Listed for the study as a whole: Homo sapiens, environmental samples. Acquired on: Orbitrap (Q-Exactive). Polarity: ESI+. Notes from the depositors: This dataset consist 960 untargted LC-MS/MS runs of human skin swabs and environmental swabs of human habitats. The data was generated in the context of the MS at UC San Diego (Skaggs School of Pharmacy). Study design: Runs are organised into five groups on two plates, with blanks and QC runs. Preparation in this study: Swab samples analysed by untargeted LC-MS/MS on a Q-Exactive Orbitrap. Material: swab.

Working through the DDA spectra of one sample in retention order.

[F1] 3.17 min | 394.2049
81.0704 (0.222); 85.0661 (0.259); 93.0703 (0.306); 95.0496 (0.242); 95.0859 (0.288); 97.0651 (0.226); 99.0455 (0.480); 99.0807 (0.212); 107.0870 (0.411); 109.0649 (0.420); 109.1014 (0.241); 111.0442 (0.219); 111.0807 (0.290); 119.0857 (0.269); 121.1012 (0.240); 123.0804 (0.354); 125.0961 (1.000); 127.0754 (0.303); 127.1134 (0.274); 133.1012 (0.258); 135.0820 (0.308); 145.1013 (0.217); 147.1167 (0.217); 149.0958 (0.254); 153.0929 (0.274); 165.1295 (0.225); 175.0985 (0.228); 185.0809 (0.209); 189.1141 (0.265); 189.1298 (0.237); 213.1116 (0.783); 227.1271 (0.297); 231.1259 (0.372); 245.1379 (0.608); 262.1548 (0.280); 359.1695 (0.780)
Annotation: Composition C17H32NO9+; not identified further. Estimated probability 0.98.
Fragment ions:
359.1695 = C17H27O8+ loss of H2O + NH3
245.1379 = C12H21O5+
231.1259 = C14H17NO2+•
227.1271 = C12H19O4+
213.1116 = C11H17O4+
189.1141 = C12H15NO+•
185.0809 = C9H13O4+
175.0985 = C11H13NO+•
149.0958 = C10H13O+
147.1167 = C11H15+
145.1013 = C11H13+
133.1012 = C10H13+
127.0754 = C7H11O2+
123.0804 = C8H11O+
121.1012 = C9H13+
119.0857 = C9H11+
111.0807 = C7H11O+
111.0442 = C6H7O2+
109.1014 = C8H13+
109.0649 = C7H9O+
99.0807 = C6H11O+
97.0651 = C6H9O+
95.0859 = C7H11+
95.0496 = C6H7O+
93.0703 = C7H9+
81.0704 = C6H9+

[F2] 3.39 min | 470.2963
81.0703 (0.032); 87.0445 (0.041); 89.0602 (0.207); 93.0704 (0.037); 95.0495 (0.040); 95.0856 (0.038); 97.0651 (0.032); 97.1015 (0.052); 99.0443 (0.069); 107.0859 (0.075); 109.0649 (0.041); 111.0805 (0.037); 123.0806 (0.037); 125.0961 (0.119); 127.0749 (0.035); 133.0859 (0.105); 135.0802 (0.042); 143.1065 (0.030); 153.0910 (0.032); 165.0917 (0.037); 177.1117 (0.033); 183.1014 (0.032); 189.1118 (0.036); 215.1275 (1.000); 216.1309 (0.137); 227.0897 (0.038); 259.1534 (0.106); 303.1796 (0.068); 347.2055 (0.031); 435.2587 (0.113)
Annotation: Likely formula C21H40O10 ([M+NH4]+, ion C21H44NO10+). Estimated probability 0.90.
Fragment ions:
435.2587 = C21H39O9+ loss of H2O + NH3
215.1275 = C11H19O4+
135.0802 = C9H11O+
133.0859 = C6H13O3+
109.0649 = C7H9O+
107.0859 = C8H11+
99.0443 = C5H7O2+
97.1015 = C7H13+
89.0602 = C4H9O2+
87.0445 = C4H7O2+

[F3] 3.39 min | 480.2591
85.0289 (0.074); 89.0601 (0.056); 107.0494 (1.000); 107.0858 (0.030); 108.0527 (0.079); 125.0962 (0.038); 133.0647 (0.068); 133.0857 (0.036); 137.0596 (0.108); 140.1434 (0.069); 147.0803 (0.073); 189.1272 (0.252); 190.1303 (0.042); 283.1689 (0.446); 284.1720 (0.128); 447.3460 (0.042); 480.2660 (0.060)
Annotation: Composition C25H38NO8+; not identified further. Likely class: Diarylheptanoids. Estimated probability 1.00.
Fragment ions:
283.1689 = C19H23O2+
189.1272 = C13H17O+
147.0803 = C10H11O+
137.0596 = C8H9O2+
133.0647 = C9H9O+
107.0494 = C7H7O+
89.0601 = C4H9O2+
85.0289 = C4H5O2+

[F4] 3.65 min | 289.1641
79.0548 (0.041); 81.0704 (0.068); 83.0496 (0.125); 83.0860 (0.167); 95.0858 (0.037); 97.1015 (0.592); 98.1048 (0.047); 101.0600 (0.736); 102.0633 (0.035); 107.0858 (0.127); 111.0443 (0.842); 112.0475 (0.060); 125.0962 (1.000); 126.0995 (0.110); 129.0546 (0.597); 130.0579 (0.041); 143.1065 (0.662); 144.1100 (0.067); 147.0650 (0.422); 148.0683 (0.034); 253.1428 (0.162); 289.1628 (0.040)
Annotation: Composition C14H25O6+; not identified further. Estimated probability 0.99.
Fragment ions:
289.1628 = C14H25O6+ (precursor)
253.1428 = C14H21O4+ loss of 2 H2O
147.0650 = C6H11O4+
143.1065 = C8H15O2+
129.0546 = C6H9O3+
111.0443 = C6H7O2+
107.0858 = C8H11+
101.0600 = C5H9O2+
97.1015 = C7H13+
83.0860 = C6H11+
83.0496 = C5H7O+
81.0704 = C6H9+
79.0548 = C6H7+

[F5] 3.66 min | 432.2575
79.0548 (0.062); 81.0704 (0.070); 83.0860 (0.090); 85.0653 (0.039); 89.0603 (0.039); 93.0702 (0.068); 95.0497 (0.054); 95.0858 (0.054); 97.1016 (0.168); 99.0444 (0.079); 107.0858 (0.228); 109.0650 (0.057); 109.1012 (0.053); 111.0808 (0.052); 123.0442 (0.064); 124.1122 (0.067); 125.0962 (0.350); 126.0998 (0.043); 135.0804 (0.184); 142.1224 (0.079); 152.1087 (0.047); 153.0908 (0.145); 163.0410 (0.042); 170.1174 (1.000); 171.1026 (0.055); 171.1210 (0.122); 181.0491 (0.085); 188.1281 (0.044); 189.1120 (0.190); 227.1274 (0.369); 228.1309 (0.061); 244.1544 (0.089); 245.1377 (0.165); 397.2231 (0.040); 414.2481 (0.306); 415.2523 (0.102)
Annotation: Likely formula C21H37NO8 ([M+H]+, ion C21H38NO8+). Estimated probability 0.92.
Fragment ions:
414.2481 = C21H36NO7+ loss of H2O
397.2231 = C21H33O7+ loss of H2O + NH3
245.1377 = C12H21O5+
244.1544 = C12H22NO4+
227.1274 = C12H19O4+
189.1120 = C9H17O4+
188.1281 = C9H18NO3+
181.0491 = C9H9O4+
171.1026 = C9H15O3+
170.1174 = C9H16NO2+
153.0908 = C9H13O2+
142.1224 = C8H16NO+
135.0804 = C9H11O+
124.1122 = C8H14N+
123.0442 = C7H7O2+
111.0808 = C7H11O+
109.1012 = C8H13+
109.0650 = C7H9O+
107.0858 = C8H11+
99.0444 = C5H7O2+
97.1016 = C7H13+
95.0858 = C7H11+
95.0497 = C6H7O+
93.0702 = C7H9+
83.0860 = C6H11+
81.0704 = C6H9+
79.0548 = C6H7+

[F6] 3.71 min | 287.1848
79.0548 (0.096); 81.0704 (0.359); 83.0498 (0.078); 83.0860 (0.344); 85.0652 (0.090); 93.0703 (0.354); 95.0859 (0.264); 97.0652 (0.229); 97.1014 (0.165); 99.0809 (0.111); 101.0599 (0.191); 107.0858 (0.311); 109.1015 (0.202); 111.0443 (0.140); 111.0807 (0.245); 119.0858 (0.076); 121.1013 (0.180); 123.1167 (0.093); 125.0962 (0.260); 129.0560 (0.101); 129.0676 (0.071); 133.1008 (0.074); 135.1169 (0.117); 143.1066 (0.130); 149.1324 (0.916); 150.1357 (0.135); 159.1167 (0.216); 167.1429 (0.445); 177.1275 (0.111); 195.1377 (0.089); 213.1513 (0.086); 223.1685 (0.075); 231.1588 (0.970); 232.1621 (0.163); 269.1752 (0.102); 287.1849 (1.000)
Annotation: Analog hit: Dodecanedioic acid | O=C(O)CCCCCCCCCCC(=O)O | [M+H]+ | delta +56.0262 | +C3H4O. Ion C15H27O5+, neutral C15H26O5. The link is tentative.
Fragment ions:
287.1849 = C15H27O5+ (precursor)
269.1752 = C15H25O4+ loss of H2O
231.1588 = C12H23O4+ loss of C3H4O
223.1685 = C14H23O2+ loss of CH2O2 + H2O
195.1377 = C12H19O2+ loss of C3H8O3
177.1275 = C12H17O+
167.1429 = C11H19O+
159.1167 = C12H15+
149.1324 = C11H17+
135.1169 = C10H15+
133.1008 = C10H13+
123.1167 = C9H15+
121.1013 = C9H13+
111.0807 = C7H11O+
109.1015 = C8H13+
107.0858 = C8H11+
101.0599 = C5H9O2+
99.0809 = C6H11O+
97.1014 = C7H13+
97.0652 = C6H9O+
95.0859 = C7H11+
93.0703 = C7H9+
85.0652 = C5H9O+
83.0860 = C6H11+
83.0498 = C5H7O+
81.0704 = C6H9+
79.0548 = C6H7+

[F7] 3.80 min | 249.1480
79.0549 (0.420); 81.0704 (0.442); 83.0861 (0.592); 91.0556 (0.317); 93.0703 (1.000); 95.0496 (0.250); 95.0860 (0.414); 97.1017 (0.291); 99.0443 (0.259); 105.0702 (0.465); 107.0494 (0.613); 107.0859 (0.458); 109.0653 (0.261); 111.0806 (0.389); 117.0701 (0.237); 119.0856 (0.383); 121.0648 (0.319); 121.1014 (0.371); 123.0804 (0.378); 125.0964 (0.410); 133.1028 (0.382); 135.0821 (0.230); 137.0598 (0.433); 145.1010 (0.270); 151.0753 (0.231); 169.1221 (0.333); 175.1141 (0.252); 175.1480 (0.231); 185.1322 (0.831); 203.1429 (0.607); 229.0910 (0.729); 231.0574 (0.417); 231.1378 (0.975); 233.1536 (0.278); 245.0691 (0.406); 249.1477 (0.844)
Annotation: Composition C15H21O3+; not identified further. Estimated probability 1.00.
Fragment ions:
249.1477 = C15H21O3+ (precursor)
231.1378 = C15H19O2+ loss of H2O
203.1429 = C14H19O+ loss of CH2O2
185.1322 = C14H17+ loss of CH2O2 + H2O
175.1480 = C13H19+ loss of C2H2O3
169.1221 = C10H17O2+ loss of C5H4O
151.0753 = C9H11O2+ loss of C6H10O
145.1010 = C11H13+
137.0598 = C8H9O2+
123.0804 = C8H11O+
121.1014 = C9H13+
121.0648 = C8H9O+
119.0856 = C9H11+
117.0701 = C9H9+
111.0806 = C7H11O+
109.0653 = C7H9O+
107.0859 = C8H11+
107.0494 = C7H7O+
105.0702 = C8H9+
99.0443 = C5H7O2+
97.1017 = C7H13+
95.0860 = C7H11+
95.0496 = C6H7O+
93.0703 = C7H9+
83.0861 = C6H11+
81.0704 = C6H9+
79.0549 = C6H7+

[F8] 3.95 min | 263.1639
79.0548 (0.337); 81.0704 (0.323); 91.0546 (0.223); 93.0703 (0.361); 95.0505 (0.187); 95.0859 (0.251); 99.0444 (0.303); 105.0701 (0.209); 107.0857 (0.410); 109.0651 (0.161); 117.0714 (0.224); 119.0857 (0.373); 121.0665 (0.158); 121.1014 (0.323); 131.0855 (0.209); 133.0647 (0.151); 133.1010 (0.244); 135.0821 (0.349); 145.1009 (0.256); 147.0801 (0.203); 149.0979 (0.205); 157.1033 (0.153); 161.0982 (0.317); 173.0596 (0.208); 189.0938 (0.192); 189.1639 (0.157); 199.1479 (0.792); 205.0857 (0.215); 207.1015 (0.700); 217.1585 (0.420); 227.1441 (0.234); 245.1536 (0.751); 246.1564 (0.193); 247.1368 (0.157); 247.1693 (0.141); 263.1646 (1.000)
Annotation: Composition C16H23O3+; not identified further. Estimated probability 1.00.
Fragment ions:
263.1646 = C16H23O3+ (precursor)
245.1536 = C16H21O2+ loss of H2O
227.1441 = C16H19O+ loss of 2 H2O
217.1585 = C15H21O+ loss of CH2O2
207.1015 = C12H15O3+ loss of C4H8
205.0857 = C12H13O3+ loss of C4H10
199.1479 = C15H19+ loss of CH2O2 + H2O
189.1639 = C14H21+ loss of C2H2O3
147.0801 = C10H11O+
145.1009 = C11H13+
133.1010 = C10H13+
133.0647 = C9H9O+
131.0855 = C10H11+
121.1014 = C9H13+
119.0857 = C9H11+
109.0651 = C7H9O+
107.0857 = C8H11+
105.0701 = C8H9+
99.0444 = C5H7O2+
95.0859 = C7H11+
93.0703 = C7H9+
91.0546 = C7H7+
81.0704 = C6H9+
79.0548 = C6H7+

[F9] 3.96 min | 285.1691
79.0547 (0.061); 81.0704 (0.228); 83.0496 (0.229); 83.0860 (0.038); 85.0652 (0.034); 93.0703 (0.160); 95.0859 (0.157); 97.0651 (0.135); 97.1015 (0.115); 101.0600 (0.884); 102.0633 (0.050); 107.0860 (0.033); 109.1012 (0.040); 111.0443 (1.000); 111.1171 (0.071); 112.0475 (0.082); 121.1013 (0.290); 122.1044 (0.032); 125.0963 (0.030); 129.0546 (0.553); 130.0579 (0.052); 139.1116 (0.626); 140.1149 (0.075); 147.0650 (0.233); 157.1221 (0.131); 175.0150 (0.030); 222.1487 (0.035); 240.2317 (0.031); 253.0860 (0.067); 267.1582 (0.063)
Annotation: Composition C15H25O5+; not identified further. Estimated probability 0.99.
Fragment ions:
267.1582 = C15H23O4+ loss of H2O
157.1221 = C9H17O2+
147.0650 = C6H11O4+
139.1116 = C9H15O+
129.0546 = C6H9O3+
121.1013 = C9H13+
111.1171 = C8H15+
111.0443 = C6H7O2+
101.0600 = C5H9O2+
97.1015 = C7H13+
97.0651 = C6H9O+
95.0859 = C7H11+
93.0703 = C7H9+
83.0496 = C5H7O+
81.0704 = C6H9+
79.0547 = C6H7+

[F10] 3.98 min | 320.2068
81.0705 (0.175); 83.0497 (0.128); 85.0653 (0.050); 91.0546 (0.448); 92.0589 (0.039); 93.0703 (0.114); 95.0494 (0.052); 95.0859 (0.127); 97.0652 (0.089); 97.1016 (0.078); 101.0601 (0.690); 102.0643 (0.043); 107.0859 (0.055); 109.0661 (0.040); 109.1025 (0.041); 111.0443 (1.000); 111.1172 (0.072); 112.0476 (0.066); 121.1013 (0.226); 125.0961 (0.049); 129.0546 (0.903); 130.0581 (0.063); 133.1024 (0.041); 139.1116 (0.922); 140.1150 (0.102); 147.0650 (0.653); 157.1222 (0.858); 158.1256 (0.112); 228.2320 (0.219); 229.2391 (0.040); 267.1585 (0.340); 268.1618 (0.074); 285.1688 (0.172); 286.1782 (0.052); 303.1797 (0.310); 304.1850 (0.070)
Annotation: Composition C15H30NO6+; not identified further. Estimated probability 1.00.
Fragment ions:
303.1797 = C15H27O6+ loss of NH3
285.1688 = C15H25O5+ loss of H2O + NH3
267.1585 = C15H23O4+ loss of 2 H2O + NH3
157.1222 = C9H17O2+
147.0650 = C6H11O4+
139.1116 = C9H15O+
129.0546 = C6H9O3+
121.1013 = C9H13+
111.1172 = C8H15+
111.0443 = C6H7O2+
107.0859 = C8H11+
101.0601 = C5H9O2+
97.1016 = C7H13+
97.0652 = C6H9O+
95.0859 = C7H11+
95.0494 = C6H7O+
93.0703 = C7H9+
91.0546 = C7H7+
85.0653 = C5H9O+
83.0497 = C5H7O+
81.0705 = C6H9+

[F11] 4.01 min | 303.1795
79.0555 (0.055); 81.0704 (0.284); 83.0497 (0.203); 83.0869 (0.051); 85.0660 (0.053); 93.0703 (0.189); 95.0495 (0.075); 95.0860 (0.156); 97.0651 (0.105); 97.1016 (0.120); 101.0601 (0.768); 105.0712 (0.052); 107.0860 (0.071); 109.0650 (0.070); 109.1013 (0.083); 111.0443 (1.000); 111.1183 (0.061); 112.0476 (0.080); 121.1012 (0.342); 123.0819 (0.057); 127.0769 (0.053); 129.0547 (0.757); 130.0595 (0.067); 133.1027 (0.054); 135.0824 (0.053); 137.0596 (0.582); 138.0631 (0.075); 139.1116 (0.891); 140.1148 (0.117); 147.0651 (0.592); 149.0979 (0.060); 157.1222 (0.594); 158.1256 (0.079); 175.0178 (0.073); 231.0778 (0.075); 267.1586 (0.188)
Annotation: Composition C15H27O6+; not identified further. Estimated probability 1.00.
Fragment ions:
267.1586 = C15H23O4+ loss of 2 H2O
157.1222 = C9H17O2+
147.0651 = C6H11O4+
139.1116 = C9H15O+
137.0596 = C8H9O2+
129.0547 = C6H9O3+
121.1012 = C9H13+
111.0443 = C6H7O2+
109.1013 = C8H13+
109.0650 = C7H9O+
107.0860 = C8H11+
101.0601 = C5H9O2+
97.1016 = C7H13+
97.0651 = C6H9O+
95.0860 = C7H11+
95.0495 = C6H7O+
93.0703 = C7H9+
83.0497 = C5H7O+
81.0704 = C6H9+

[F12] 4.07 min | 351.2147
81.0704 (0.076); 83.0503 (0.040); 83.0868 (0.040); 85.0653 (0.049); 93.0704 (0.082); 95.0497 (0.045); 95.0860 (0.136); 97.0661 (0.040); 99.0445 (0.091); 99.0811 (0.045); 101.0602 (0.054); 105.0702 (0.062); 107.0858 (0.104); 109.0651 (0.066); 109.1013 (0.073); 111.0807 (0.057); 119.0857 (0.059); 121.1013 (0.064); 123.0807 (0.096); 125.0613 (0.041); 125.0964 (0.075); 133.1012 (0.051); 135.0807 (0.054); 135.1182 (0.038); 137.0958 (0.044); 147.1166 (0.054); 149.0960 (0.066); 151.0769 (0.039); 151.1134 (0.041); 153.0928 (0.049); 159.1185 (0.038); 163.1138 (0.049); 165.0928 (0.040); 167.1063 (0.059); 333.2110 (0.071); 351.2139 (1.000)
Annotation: Composition C18H32NaO5+; not identified further. Another ion of the same compound would help confirm this. Estimated probability 0.98.
Fragment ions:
351.2139 = C18H32NaO5+ (precursor)
167.1063 = C10H15O2+
149.0960 = C10H13O+
147.1166 = C11H15+
137.0958 = C9H13O+
135.0807 = C9H11O+
133.1012 = C10H13+
123.0807 = C8H11O+
121.1013 = C9H13+
119.0857 = C9H11+
111.0807 = C7H11O+
109.1013 = C8H13+
109.0651 = C7H9O+
107.0858 = C8H11+
105.0702 = C8H9+
101.0602 = C5H9O2+
99.0811 = C6H11O+
99.0445 = C5H7O2+
95.0860 = C7H11+
95.0497 = C6H7O+
93.0704 = C7H9+
85.0653 = C5H9O+
81.0704 = C6H9+

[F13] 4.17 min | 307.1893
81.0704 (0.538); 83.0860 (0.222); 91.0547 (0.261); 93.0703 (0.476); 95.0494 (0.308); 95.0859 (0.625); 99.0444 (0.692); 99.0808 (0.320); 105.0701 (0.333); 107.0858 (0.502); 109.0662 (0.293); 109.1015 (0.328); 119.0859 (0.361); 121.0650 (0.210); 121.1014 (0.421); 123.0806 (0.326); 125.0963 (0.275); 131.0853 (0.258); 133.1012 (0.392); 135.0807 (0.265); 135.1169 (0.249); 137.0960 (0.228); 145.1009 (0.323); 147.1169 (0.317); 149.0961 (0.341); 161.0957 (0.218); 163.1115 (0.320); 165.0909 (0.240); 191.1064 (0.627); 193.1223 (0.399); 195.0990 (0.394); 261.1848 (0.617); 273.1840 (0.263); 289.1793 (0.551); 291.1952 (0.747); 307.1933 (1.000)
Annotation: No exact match. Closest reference: FA 18:4;O ([M+H-H2O]+ 275.2006), shifted by +31.9898 (+O2). That gives C18H27O4+. The formula is firmer than the structure.
Fragment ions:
307.1933 = C18H27O4+ (precursor)
289.1793 = C18H25O3+ loss of H2O
261.1848 = C17H25O2+ loss of CH2O2
193.1223 = C12H17O2+
191.1064 = C12H15O2+
165.0909 = C10H13O2+
163.1115 = C11H15O+
149.0961 = C10H13O+
147.1169 = C11H15+
145.1009 = C11H13+
137.0960 = C9H13O+
135.1169 = C10H15+
135.0807 = C9H11O+
133.1012 = C10H13+
131.0853 = C10H11+
123.0806 = C8H11O+
121.1014 = C9H13+
121.0650 = C8H9O+
119.0859 = C9H11+
109.1015 = C8H13+
107.0858 = C8H11+
105.0701 = C8H9+
99.0444 = C5H7O2+
95.0859 = C7H11+
95.0494 = C6H7O+
93.0703 = C7H9+
91.0547 = C7H7+
83.0860 = C6H11+
81.0704 = C6H9+

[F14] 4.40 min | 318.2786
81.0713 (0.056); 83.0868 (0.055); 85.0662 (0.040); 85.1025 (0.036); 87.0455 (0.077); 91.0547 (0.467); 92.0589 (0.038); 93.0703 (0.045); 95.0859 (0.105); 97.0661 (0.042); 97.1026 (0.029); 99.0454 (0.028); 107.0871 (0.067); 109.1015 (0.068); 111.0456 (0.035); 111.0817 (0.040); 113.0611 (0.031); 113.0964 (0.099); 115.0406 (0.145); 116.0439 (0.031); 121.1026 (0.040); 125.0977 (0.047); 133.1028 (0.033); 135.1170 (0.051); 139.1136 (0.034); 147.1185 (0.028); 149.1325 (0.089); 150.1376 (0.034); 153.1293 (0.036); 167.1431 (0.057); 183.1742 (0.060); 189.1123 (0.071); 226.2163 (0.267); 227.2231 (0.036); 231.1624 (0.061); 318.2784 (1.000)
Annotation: Composition C21H36NO+; not identified further. Estimated probability 0.93.
Fragment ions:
318.2784 = C21H36NO+ (precursor)
226.2163 = C14H28NO+ loss of C7H8
183.1742 = C12H23O+
167.1431 = C11H19O+
149.1325 = C11H17+
135.1170 = C10H15+
113.0964 = C7H13O+
109.1015 = C8H13+
95.0859 = C7H11+
93.0703 = C7H9+
91.0547 = C7H7+

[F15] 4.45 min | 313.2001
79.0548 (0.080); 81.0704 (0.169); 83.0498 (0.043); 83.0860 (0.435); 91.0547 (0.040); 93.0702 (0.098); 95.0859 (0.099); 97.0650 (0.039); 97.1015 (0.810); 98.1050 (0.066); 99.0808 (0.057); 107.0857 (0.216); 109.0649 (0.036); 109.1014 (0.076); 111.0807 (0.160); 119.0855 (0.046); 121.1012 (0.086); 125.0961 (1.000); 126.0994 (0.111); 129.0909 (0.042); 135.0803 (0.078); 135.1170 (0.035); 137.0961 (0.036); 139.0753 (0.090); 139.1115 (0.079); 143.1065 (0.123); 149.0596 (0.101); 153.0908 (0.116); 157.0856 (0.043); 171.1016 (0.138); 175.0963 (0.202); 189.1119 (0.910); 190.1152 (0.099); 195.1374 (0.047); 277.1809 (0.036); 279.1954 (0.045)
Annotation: Best ion formula, uncertain: C17H29O5+. Estimated probability 0.88.
Fragment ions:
195.1374 = C12H19O2+
189.1119 = C9H17O4+
175.0963 = C8H15O4+
171.1016 = C9H15O3+
157.0856 = C8H13O3+
153.0908 = C9H13O2+
149.0596 = C9H9O2+
143.1065 = C8H15O2+
139.1115 = C9H15O+
139.0753 = C8H11O2+
135.0803 = C9H11O+
129.0909 = C7H13O2+
121.1012 = C9H13+
119.0855 = C9H11+
111.0807 = C7H11O+
109.1014 = C8H13+
107.0857 = C8H11+
99.0808 = C6H11O+
97.1015 = C7H13+
95.0859 = C7H11+
93.0702 = C7H9+
83.0860 = C6H11+
83.0498 = C5H7O+
81.0704 = C6H9+
79.0548 = C6H7+

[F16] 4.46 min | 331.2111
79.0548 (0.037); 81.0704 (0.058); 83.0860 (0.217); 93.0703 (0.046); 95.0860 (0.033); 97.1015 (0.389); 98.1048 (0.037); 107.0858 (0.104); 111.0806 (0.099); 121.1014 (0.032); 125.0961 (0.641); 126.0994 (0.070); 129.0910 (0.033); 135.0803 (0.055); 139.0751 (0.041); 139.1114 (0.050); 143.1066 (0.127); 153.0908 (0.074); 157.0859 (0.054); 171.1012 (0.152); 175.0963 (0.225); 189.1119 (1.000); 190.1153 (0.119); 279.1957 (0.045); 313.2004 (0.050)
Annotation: Likely formula C17H30O6 ([M+H]+, ion C17H31O6+). Estimated probability 0.95.
Ranked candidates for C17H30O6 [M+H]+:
O=C(O)CCCCCCCOC(=O)CCCCCCCC(=O)O (in silico) (10%)
none of these (90%)
Fragment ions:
313.2004 = C17H29O5+ loss of H2O
189.1119 = C9H17O4+
175.0963 = C8H15O4+
171.1012 = C9H15O3+
157.0859 = C8H13O3+
153.0908 = C9H13O2+
143.1066 = C8H15O2+
139.1114 = C9H15O+
139.0751 = C8H11O2+
135.0803 = C9H11O+
111.0806 = C7H11O+
107.0858 = C8H11+
97.1015 = C7H13+
93.0703 = C7H9+
83.0860 = C6H11+
81.0704 = C6H9+

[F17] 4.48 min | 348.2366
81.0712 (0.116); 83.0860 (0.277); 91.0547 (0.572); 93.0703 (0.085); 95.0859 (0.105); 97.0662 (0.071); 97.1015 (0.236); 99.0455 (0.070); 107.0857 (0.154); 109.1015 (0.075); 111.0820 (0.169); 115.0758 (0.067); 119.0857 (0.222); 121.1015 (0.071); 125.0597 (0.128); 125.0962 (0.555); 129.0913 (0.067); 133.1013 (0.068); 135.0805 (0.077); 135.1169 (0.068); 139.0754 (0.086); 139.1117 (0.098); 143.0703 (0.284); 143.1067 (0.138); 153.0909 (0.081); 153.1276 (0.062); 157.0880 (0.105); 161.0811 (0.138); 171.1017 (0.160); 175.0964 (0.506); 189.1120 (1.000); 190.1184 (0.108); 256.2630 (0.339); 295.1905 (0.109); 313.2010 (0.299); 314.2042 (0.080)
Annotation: Composition C17H34NO6+; not identified further. Estimated probability 0.98.
Fragment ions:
313.2010 = C17H29O5+ loss of H2O + NH3
295.1905 = C17H27O4+ loss of 2 H2O + NH3
189.1120 = C9H17O4+
175.0964 = C8H15O4+
171.1017 = C9H15O3+
161.0811 = C7H13O4+
157.0880 = C11H11N+•
153.1276 = C10H17O+
153.0909 = C9H13O2+
143.1067 = C8H15O2+
143.0703 = C7H11O3+
139.1117 = C9H15O+
139.0754 = C8H11O2+
135.1169 = C10H15+
135.0805 = C9H11O+
133.1013 = C10H13+
129.0913 = C7H13O2+
125.0597 = C7H9O2+
121.1015 = C9H13+
119.0857 = C9H11+
115.0758 = C6H11O2+
109.1015 = C8H13+
107.0857 = C8H11+
97.1015 = C7H13+
95.0859 = C7H11+
93.0703 = C7H9+
91.0547 = C7H7+
83.0860 = C6H11+

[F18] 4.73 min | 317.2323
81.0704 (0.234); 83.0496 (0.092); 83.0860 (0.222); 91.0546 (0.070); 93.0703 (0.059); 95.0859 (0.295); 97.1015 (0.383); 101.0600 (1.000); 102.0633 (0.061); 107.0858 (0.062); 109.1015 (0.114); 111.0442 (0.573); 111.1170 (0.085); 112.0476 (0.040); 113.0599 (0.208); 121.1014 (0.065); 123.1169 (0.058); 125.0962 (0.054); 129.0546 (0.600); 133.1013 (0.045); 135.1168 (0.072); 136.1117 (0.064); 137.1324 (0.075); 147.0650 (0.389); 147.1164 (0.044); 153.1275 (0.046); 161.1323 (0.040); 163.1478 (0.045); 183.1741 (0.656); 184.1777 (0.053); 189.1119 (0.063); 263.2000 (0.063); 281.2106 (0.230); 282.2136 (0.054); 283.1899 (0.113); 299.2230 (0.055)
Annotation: Likely formula C17H32O5 ([M+H]+, ion C17H33O5+). Estimated probability 0.95.
Fragment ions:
299.2230 = C17H31O4+ loss of H2O
283.1899 = C16H27O4+ loss of CH6O
281.2106 = C17H29O3+ loss of 2 H2O
263.2000 = C17H27O2+ loss of 3 H2O
189.1119 = C9H17O4+
183.1741 = C12H23O+
163.1478 = C12H19+
153.1275 = C10H17O+
147.1164 = C11H15+
147.0650 = C6H11O4+
137.1324 = C10H17+
135.1168 = C10H15+
133.1013 = C10H13+
129.0546 = C6H9O3+
123.1169 = C9H15+
121.1014 = C9H13+
113.0599 = C6H9O2+
111.1170 = C8H15+
111.0442 = C6H7O2+
109.1015 = C8H13+
107.0858 = C8H11+
101.0600 = C5H9O2+
97.1015 = C7H13+
95.0859 = C7H11+
93.0703 = C7H9+
91.0546 = C7H7+
83.0860 = C6H11+
83.0496 = C5H7O+
81.0704 = C6H9+
